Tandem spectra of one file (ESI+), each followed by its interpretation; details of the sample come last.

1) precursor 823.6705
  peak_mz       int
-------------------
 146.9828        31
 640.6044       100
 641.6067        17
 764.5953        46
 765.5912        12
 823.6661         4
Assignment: Ion C46H93N2NaO6P+, likely [M+Na]+ of C46H93N2O6P; structure open. Retention 24.0 min.
Fragment ions: 823.6661 C46H93N2NaO6P+ (precursor); 765.5912 C42H83N2NaO6P+ loss of C4H10; 764.5953 C43H84NNaO6P+ loss of C3H9N; 640.6044 C41H79NNaO2+; 146.9828 C2H5NaO4P+

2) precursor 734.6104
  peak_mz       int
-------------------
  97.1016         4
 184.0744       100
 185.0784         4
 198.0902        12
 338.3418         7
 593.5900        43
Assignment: Ion formula C41H85NO7P+; adduct and structure open. Class: Glycerophospholipids. Retention 24.3 min.
Fragment ions: 593.5900 C39H77O3+; 198.0902 C6H17NO4P+; 184.0744 C5H15NO4P+; 97.1016 C7H13+

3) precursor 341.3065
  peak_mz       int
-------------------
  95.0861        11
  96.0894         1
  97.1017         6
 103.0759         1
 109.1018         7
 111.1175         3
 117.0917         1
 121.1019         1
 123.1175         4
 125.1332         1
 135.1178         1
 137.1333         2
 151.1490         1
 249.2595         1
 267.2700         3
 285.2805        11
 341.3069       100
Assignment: Ion formula C21H41O3+; adduct and structure open. Class: Glycerolipids. Retention 24.5 min.
Fragment ions: 341.3069 C21H41O3+ (precursor); 285.2805 C18H37O2+ loss of C3H4O; 267.2700 C18H35O+ loss of C3H6O2; 249.2595 C18H33+ loss of C3H8O3; 151.1490 C11H19+; 137.1333 C10H17+; 135.1178 C10H15+; 125.1332 C9H17+; 123.1175 C9H15+; 121.1019 C9H13+; 117.0917 C6H13O2+; 111.1175 C8H15+; 109.1018 C8H13+; 103.0759 C5H11O2+; 97.1017 C7H13+; 95.0861 C7H11+

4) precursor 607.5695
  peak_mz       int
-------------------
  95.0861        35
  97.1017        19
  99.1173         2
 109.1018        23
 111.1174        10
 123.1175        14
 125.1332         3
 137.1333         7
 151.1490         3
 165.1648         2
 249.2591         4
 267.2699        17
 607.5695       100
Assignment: Ion formula C39H75O4+; adduct and structure open. Retention 25.2 min.
Fragment ions: 607.5695 C39H75O4+ (precursor); 267.2699 C18H35O+; 249.2591 C18H33+; 165.1648 C12H21+; 151.1490 C11H19+; 137.1333 C10H17+; 125.1332 C9H17+; 123.1175 C9H15+; 111.1174 C8H15+; 109.1018 C8H13+; 99.1173 C7H15+; 97.1017 C7H13+; 95.0861 C7H11+

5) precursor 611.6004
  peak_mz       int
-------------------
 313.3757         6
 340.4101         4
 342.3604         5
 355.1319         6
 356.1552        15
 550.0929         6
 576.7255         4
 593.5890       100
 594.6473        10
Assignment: Ion formula C39H79O4+; adduct and structure open. Retention 26.1 min.
Fragment ions: 593.5890 C39H77O3+ loss of H2O

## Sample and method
Organism or sample type: Homo sapiens
Instrument: LTQ Orbitrap Velos
Study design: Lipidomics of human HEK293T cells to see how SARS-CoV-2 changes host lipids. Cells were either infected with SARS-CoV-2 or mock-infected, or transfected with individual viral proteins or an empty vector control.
Time: 48 h
Strain: HEK293T
Material: cells
Treatment: viral protein NSP4 plasmid
Dataset: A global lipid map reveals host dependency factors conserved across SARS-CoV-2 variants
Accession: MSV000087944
